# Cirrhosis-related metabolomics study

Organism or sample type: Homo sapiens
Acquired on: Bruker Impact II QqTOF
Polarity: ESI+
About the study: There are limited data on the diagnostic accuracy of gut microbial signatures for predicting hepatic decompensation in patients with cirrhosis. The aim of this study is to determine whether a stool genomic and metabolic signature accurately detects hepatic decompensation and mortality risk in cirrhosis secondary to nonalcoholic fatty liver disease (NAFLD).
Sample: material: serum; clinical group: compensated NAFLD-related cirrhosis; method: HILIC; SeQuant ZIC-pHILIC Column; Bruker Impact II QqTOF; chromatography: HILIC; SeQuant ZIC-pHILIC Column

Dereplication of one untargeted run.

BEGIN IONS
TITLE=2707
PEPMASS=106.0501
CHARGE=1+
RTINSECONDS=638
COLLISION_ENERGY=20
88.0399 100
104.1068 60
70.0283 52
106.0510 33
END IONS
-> Composition C3H8NO3+; not identified further.
Peak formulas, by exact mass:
70.0283 C3H4NO+ loss of 2 H2O
88.0399 C3H6NO2+ loss of H2O
106.0510 C3H8NO3+ (precursor)
Ranked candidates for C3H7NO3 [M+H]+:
SERINE, NC(CO)C(=O)O 0.11
3,3-dihydroxypropanamide, NC(=O)CC(O)O 0.03
amino(oxiran-2-yl)methanediol, NC(O)(O)C1CO1 0.03
something else 0.83

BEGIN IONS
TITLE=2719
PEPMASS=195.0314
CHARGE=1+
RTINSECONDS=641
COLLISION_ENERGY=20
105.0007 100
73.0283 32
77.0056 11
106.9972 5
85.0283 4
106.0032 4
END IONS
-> Ion C6H11O5S+, likely [M+H]+ of C6H10O5S; structure open.
Peak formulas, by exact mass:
73.0283 C3H5O2+
77.0056 C2H5OS+
85.0283 C4H5O2+
105.0007 C3H5O2S+ loss of C3H6O3
106.9972 C2H3O5+ loss of C4H8S
Ranked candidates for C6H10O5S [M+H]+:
3-(2-carboxyethylsulfinyl)propanoic acid, O=C(O)CCS(=O)CCC(=O)O 0.41
something else 0.59

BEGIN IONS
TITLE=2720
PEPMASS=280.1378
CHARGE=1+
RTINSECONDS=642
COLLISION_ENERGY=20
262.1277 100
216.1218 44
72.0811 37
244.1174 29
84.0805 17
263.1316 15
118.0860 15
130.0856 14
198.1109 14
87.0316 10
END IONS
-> Ion C11H22NO7+, likely [M+H]+ of C11H21NO7; structure open. Likely class: Carboxylic acids and derivatives.
Peak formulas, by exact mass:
72.0811 C4H10N+
84.0805 C5H10N+
118.0860 C5H12NO2+
130.0856 C6H12NO2+
198.1109 C10H16NO3+ loss of CH6O4
216.1218 C10H18NO4+ loss of CH2O2 + H2O
244.1174 C11H18NO5+ loss of 2 H2O
262.1277 C11H20NO6+ loss of H2O
Ranked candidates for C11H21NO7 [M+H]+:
N-(1-Deoxy-1-fructosyl)valine, CC(C)C(NCC1(O)OC(CO)C(O)C1O)C(=O)O 0.15
CC(C)C(NCC(=O)C(O)C(O)C(O)CO)C(=O)O 0.08
N-(1-deoxy-fructopyranos-1-yl)-valine betaine, CC(C)C(NCC1(O)OCC(O)C(O)C1O)C(=O)O 0.07
something else 0.70

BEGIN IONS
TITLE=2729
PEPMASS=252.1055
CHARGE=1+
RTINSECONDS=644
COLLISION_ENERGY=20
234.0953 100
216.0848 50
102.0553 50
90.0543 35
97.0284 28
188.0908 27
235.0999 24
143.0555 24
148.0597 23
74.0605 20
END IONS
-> Ion C9H18NO7+, likely [M+H]+ of C9H17NO7; structure open.
Peak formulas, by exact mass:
74.0605 C3H8NO+
90.0543 C3H8NO2+
97.0284 C5H5O2+
102.0553 C4H8NO2+
148.0597 C5H10NO4+
188.0908 C8H14NO4+ loss of CH2O2 + H2O
216.0848 C9H14NO5+ loss of 2 H2O
234.0953 C9H16NO6+ loss of H2O

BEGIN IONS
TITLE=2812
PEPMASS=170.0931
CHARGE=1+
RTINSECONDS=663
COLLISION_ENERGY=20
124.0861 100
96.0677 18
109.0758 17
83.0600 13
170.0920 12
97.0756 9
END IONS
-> Ion C7H12N3O2+, likely [M+H]+ of C7H11N3O2; structure open. Likely class: Carboxylic acids and derivatives.
Peak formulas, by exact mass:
83.0600 C4H7N2+ loss of C3H5NO2
97.0756 C5H9N2+ loss of C2H3NO2
109.0758 C6H9N2+ loss of CH3NO2
124.0861 C6H10N3+ loss of CH2O2
170.0920 C7H12N3O2+ (precursor)
Ranked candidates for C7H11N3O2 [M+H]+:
1-Methyl-L-histidine, Cn1cnc(CC(N)C(=O)O)c1 0.40
3-methylhistidine, Cn1cncc1CC(N)C(=O)O 0.29
something else 0.31

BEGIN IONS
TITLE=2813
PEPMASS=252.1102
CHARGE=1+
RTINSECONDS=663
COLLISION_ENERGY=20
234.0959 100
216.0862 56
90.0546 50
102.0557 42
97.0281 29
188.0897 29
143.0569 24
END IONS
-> Ion C9H18NO7+, likely [M+H]+ of C9H17NO7; structure open. Likely class: Carboxylic acids and derivatives.
Peak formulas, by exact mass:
90.0546 C3H8NO2+
97.0281 C5H5O2+
102.0557 C4H8NO2+
188.0897 C8H14NO4+ loss of CH2O2 + H2O
216.0862 C9H14NO5+ loss of 2 H2O
234.0959 C9H16NO6+ loss of H2O
Ranked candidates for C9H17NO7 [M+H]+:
N-(1-Deoxy-1-fructosyl)alanine, CC(NCC1(O)OC(CO)C(O)C1O)C(=O)O 0.21
N-(1-deoxy-fructopyranos-1-yl)-alanine betaine, CC(NCC1(O)OCC(O)C(O)C1O)C(=O)O 0.16
CC(NC(C=O)C(O)C(O)C(O)CO)C(=O)O 0.14
CC(NCC(=O)C(O)C(O)C(O)CO)C(=O)O 0.04
something else 0.45

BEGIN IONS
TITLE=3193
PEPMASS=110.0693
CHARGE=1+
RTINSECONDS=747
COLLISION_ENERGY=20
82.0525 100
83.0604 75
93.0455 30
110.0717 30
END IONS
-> Ion C5H8N3+, likely [M+H]+ of C5H7N3; structure open.
Peak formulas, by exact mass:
83.0604 C4H7N2+ loss of HCN
93.0455 C5H5N2+ loss of NH3
110.0717 C5H8N3+ (precursor)

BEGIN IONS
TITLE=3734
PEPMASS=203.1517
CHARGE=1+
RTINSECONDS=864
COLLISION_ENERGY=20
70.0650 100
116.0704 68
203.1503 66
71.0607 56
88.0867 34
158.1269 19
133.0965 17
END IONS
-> Ion C8H19N4O2+, likely [M+H]+ of C8H18N4O2; structure open.
Peak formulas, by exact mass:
70.0650 C4H8N+
71.0607 C3H7N2+
88.0867 C3H10N3+
116.0704 C5H10NO2+ loss of C3H9N3
133.0965 C5H13N2O2+ loss of C3H6N2
158.1269 C7H16N3O+ loss of CH3NO
203.1503 C8H19N4O2+ (precursor)
Ranked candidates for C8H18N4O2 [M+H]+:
Symmetric dimethylarginine, CN=C(NC)NCCCC(N)C(=O)O 0.26
C[N+](C)=C(N)NCCCC(N)C(=O)[O-] 0.06
something else 0.68
